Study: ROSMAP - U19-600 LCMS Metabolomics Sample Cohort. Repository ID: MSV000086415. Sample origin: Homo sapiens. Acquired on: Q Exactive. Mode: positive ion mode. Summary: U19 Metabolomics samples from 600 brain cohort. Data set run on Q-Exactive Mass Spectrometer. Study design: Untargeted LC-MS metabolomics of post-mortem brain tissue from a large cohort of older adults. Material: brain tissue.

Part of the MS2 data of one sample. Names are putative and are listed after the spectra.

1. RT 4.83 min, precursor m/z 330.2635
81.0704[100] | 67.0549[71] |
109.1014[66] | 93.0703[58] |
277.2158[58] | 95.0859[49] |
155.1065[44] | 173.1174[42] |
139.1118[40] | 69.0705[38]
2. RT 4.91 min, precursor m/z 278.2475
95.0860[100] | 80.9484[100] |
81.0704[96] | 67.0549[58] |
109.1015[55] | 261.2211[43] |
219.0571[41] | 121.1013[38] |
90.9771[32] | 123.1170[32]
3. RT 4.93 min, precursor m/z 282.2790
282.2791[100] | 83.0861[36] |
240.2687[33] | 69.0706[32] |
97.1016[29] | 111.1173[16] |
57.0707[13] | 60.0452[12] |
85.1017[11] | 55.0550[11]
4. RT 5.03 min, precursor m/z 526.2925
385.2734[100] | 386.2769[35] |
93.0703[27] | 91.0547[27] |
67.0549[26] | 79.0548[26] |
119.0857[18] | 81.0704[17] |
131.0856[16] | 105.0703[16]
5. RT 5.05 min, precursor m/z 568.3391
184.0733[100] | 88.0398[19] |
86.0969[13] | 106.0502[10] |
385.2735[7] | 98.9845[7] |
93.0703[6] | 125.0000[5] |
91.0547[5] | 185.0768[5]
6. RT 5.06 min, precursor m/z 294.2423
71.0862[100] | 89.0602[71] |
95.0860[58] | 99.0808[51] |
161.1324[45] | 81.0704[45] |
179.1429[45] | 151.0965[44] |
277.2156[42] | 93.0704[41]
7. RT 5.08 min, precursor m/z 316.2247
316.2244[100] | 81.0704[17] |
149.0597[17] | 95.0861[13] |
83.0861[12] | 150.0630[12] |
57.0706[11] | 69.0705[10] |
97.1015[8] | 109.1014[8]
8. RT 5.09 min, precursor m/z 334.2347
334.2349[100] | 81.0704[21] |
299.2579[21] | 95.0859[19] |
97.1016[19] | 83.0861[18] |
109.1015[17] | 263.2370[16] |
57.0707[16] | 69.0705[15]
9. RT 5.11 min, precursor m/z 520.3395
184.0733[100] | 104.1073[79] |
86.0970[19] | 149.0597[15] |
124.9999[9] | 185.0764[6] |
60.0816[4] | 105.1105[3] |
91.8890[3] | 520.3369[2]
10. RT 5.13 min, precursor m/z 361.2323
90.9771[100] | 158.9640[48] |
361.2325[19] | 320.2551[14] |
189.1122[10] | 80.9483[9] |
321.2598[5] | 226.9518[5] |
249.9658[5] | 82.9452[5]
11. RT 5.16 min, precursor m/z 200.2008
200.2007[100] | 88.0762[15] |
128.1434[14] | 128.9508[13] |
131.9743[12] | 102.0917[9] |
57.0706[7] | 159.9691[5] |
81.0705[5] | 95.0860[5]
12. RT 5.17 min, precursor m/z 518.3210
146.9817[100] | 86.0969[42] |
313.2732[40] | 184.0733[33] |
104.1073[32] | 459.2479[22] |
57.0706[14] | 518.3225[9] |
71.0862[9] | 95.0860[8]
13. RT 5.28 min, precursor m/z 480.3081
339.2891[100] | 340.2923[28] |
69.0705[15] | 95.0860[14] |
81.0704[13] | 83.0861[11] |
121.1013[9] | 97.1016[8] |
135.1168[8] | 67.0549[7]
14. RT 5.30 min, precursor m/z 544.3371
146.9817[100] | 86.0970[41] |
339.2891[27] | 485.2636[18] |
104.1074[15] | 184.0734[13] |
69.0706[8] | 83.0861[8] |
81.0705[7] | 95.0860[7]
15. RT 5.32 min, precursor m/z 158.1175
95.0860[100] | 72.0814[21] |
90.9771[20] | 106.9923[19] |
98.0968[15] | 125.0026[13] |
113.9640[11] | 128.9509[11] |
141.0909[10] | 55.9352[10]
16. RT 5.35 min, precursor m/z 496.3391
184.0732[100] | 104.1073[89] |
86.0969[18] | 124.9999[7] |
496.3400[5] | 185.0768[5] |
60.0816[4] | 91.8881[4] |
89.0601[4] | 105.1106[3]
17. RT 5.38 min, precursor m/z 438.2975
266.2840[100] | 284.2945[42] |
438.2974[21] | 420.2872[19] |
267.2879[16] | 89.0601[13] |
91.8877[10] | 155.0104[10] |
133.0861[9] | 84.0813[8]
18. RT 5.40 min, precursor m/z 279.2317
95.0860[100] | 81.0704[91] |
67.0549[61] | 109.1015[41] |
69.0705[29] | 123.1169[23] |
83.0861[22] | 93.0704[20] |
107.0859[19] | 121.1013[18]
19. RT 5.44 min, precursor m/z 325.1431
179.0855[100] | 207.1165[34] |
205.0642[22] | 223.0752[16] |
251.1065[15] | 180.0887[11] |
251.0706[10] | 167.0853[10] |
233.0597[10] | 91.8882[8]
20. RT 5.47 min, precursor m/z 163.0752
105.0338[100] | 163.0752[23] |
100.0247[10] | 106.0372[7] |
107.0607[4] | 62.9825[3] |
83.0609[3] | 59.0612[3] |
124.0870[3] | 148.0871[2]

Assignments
1 (330.2635): C18H36NO4+; most likely C18H32O4 as [M+NH4]+. No structure assigned.
Assigned peaks: m/z 67.0549 C5H7+ | m/z 69.0705 C5H9+ | m/z 81.0704 C6H9+ | m/z 93.0703 C7H9+ | m/z 95.0859 C7H11+ | m/z 109.1014 C8H13+ | m/z 139.1118 C9H15O+ | m/z 155.1065 C9H15O2+ | m/z 173.1174 C9H17O3+ | m/z 277.2158 C18H29O2+ (2 H2O + NH3 lost)
2 (278.2475): Ion formula C18H32NO+; adduct and structure open.
Assigned peaks: m/z 67.0549 C5H7+ | m/z 81.0704 C6H9+ | m/z 95.0860 C7H11+ | m/z 109.1015 C8H13+ | m/z 121.1013 C9H13+ | m/z 123.1170 C9H15+ | m/z 261.2211 C18H29O+ (NH3 lost)
3 (282.2790): Ion formula C18H36NO+; adduct and structure open.
Structure candidates, most likely first: 0.26 N-[(E)-hexadec-2-enyl]acetamide, CCCCCCCCCCCCCC=CCNC(C)=O as [M+H]+ | 0.08 N-[(2S,3R)-3-hydroxyhexadecan-2-yl]acetamide, CCCCCCCCCCCCCC(O)C(C)NC(C)=O as [M+H-H2O]+ | 0.66 none of these
Assigned peaks: m/z 55.0550 C4H7+ | m/z 57.0707 C4H9+ | m/z 60.0452 C2H6NO+ | m/z 69.0706 C5H9+ | m/z 83.0861 C6H11+ | m/z 85.1017 C6H13+ | m/z 97.1016 C7H13+ | m/z 111.1173 C8H15+ | m/z 240.2687 C16H34N+ (C2H2O lost) | m/z 282.2791 C18H36NO+ precursor
4 (526.2925): Lipid: LPE 22:6 (C27H44NO7P, [M+H]+).
Assigned peaks: m/z 67.0549 C5H7+ | m/z 79.0548 C6H7+ | m/z 81.0704 C6H9+ | m/z 91.0547 C7H7+ | m/z 93.0703 C7H9+ | m/z 105.0703 C8H9+ | m/z 119.0857 C9H11+ | m/z 131.0856 C10H11+ | m/z 385.2734 C25H37O3+
5 (568.3391): [M+H]+ of LPC 22:6, C30H50NO7P (rule-based lipid annotation). The chain is known only by its carbons and double bonds.
Assigned peaks: m/z 86.0969 C5H12N+ | m/z 88.0398 C3H6NO2+ | m/z 91.0547 C7H7+ | m/z 93.0703 C7H9+ | m/z 98.9845 H4O4P+ | m/z 106.0502 C3H8NO3+ | m/z 125.0000 C2H6O4P+ | m/z 184.0733 C5H15NO4P+ | m/z 385.2735 C25H37O3+
6 (294.2423): Ion formula C18H32NO2+; adduct and structure open.
Assigned peaks: m/z 71.0862 C5H11+ | m/z 81.0704 C6H9+ | m/z 93.0704 C7H9+ | m/z 95.0860 C7H11+ | m/z 99.0808 C6H11O+ | m/z 161.1324 C12H17+ | m/z 179.1429 C12H19O+ | m/z 277.2156 C18H29O2+ (NH3 lost)
7 (316.2247): Ion formula C18H31NNaO2+; adduct and structure open. Another ion of the same compound would help confirm this.
Assigned peaks: m/z 57.0706 C4H9+ | m/z 69.0705 C5H9+ | m/z 81.0704 C6H9+ | m/z 83.0861 C6H11+ | m/z 95.0861 C7H11+ | m/z 97.1015 C7H13+ | m/z 109.1014 C8H13+ | m/z 149.0597 C9H9O2+ | m/z 316.2244 C18H31NNaO2+ precursor
8 (334.2347): Ion formula C18H33NNaO3+; adduct and structure open. Another ion of the same compound would help confirm this.
Assigned peaks: m/z 57.0707 C4H9+ | m/z 69.0705 C5H9+ | m/z 81.0704 C6H9+ | m/z 83.0861 C6H11+ | m/z 95.0859 C7H11+ | m/z 97.1016 C7H13+ | m/z 109.1015 C8H13+ | m/z 263.2370 C18H31O+ (H2NNaO2 lost) | m/z 334.2349 C18H33NNaO3+ precursor
9 (520.3395): Lipid: LPC 18:2 (C26H50NO7P, [M+H]+).
Assigned peaks: m/z 60.0816 C3H10N+ | m/z 86.0970 C5H12N+ | m/z 104.1073 C5H14NO+ | m/z 124.9999 C2H6O4P+ | m/z 149.0597 C9H9O2+ | m/z 184.0733 C5H15NO4P+ | m/z 520.3369 C26H51NO7P+ precursor
10 (361.2323): No confident match or formula.
11 (200.2008): C12H26NO+; most likely C12H25NO as [M+H]+. No structure assigned.
Assigned peaks: m/z 57.0706 C4H9+ | m/z 81.0705 C6H9+ | m/z 88.0762 C4H10NO+ | m/z 95.0860 C7H11+ | m/z 102.0917 C5H12NO+ (C7H14 lost) | m/z 128.1434 C8H18N+ (C4H8O lost) | m/z 200.2007 C12H26NO+ precursor
12 (518.3210): [M+Na]+ of C24H50NO7P. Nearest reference: LPC 16:0; the fit is partial. Class: lysophosphatidylcholine.
Assigned peaks: m/z 57.0706 C4H9+ | m/z 71.0862 C5H11+ | m/z 86.0969 C5H12N+ | m/z 95.0860 C7H11+ | m/z 104.1073 C5H14NO+ | m/z 146.9817 C2H5NaO4P+ | m/z 313.2732 C19H37O3+ | m/z 459.2479 C21H41NaO7P+ (C3H9N lost) | m/z 518.3225 C24H50NNaO7P+ precursor
13 (480.3081): Level 3: LPE 18:1 | C23H46NO7P | [M+H]+.
Assigned peaks: m/z 67.0549 C5H7+ | m/z 69.0705 C5H9+ | m/z 81.0704 C6H9+ | m/z 83.0861 C6H11+ | m/z 95.0860 C7H11+ | m/z 97.1016 C7H13+ | m/z 121.1013 C9H13+ | m/z 135.1168 C10H15+ | m/z 339.2891 C21H39O3+
14 (544.3371): [M+Na]+ of LPC 18:1, C26H52NO7P.
Assigned peaks: m/z 69.0706 C5H9+ | m/z 81.0705 C6H9+ | m/z 83.0861 C6H11+ | m/z 86.0970 C5H12N+ | m/z 95.0860 C7H11+ | m/z 104.1074 C5H14NO+ | m/z 146.9817 C2H5NaO4P+ | m/z 339.2891 C21H39O3+ | m/z 485.2636 C23H43NaO7P+ (C3H9N lost)
15 (158.1175): Ion formula C8H16NO2+; adduct and structure open.
Assigned peaks: m/z 95.0860 C7H11+ (CH5NO2 lost) | m/z 141.0909 C8H13O2+ (NH3 lost)
16 (496.3391): Lipid: LPC 16:0 (C24H50NO7P, [M+H]+). The spectrum gives chain length, not branching or attachment site.
Assigned peaks: m/z 60.0816 C3H10N+ | m/z 86.0969 C5H12N+ | m/z 104.1073 C5H14NO+ | m/z 124.9999 C2H6O4P+ | m/z 184.0732 C5H15NO4P+ | m/z 496.3400 C24H51NO7P+ precursor
17 (438.2975): C21H44NO6P, [M+H]+: LPE O-16:1 or an isomer (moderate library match). Compound class: ether lysophosphatidylethanolamine.
Assigned peaks: m/z 84.0813 C5H10N+ | m/z 155.0104 C3H8O5P+ | m/z 266.2840 C18H36N+ | m/z 284.2945 C18H38NO+ | m/z 438.2974 C21H45NO6P+ precursor
18 (279.2317): Ion formula C18H31O2+; adduct and structure open. Class: Fatty Acyls.
Assigned peaks: m/z 67.0549 C5H7+ | m/z 69.0705 C5H9+ | m/z 81.0704 C6H9+ | m/z 83.0861 C6H11+ | m/z 93.0704 C7H9+ | m/z 95.0860 C7H11+ | m/z 107.0859 C8H11+ | m/z 109.1015 C8H13+ | m/z 121.1013 C9H13+ | m/z 123.1169 C9H15+
19 (325.1431): C20H21O4+; most likely C20H20O4 as [M+H]+. No structure assigned.
Structure candidates for C20H20O4 [M+H]+, most likely first: 0.30 ethyl 9-(2-ethoxy-2-oxoethyl)fluorene-9-carboxylate, CCOC(=O)CC1(C(=O)OCC)c2ccccc2-c2ccccc21 | 0.08 CCOC(=O)C1(C(=O)OCC)Cc2ccccc2-c2ccccc21 (in silico) | 0.07 diethyl 2-(9H-fluoren-9-yl)propanedioate, CCOC(=O)C(C(=O)OCC)C1c2ccccc2-c2ccccc21 | 0.55 none of these
Assigned peaks: m/z 167.0853 C13H11+ | m/z 179.0855 C14H11+ | m/z 205.0642 C15H9O+ | m/z 207.1165 C16H15+ | m/z 223.0752 C15H11O2+ | m/z 251.0706 C16H11O3+ (C4H10O lost) | m/z 251.1065 C17H15O2+ (C3H6O2 lost)
20 (163.0752): Ion formula C10H11O2+; adduct and structure open. Possibly formed in the source.
Assigned peaks: m/z 105.0338 C7H5O+ (C3H6O lost) | m/z 163.0752 C10H11O2+ precursor
